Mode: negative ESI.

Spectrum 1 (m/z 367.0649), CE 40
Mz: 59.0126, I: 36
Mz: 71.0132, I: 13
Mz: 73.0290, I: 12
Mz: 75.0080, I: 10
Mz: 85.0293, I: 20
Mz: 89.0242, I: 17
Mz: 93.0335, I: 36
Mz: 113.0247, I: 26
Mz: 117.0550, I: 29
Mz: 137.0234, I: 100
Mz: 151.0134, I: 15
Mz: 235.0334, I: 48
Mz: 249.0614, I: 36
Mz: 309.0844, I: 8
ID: C14H16NaO10-; most likely C13H16O8 as [M-H+HCOONa]-. No structure assigned. This ion alone may not settle the call. (p = 0.90). Elutes at 291 s.

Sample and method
Source: Triticum aestivum
Acquired on: Thermo Q Exactive HF-X Orbitrap
Preparation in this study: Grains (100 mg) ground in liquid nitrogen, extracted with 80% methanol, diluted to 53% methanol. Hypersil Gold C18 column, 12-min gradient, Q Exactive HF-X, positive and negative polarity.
Extract: 80% methanol
Method: negative polarity, C18
Material: grain
Strain: Zhoumai 22
Sample metadata: cultivar: ZM22
Dataset: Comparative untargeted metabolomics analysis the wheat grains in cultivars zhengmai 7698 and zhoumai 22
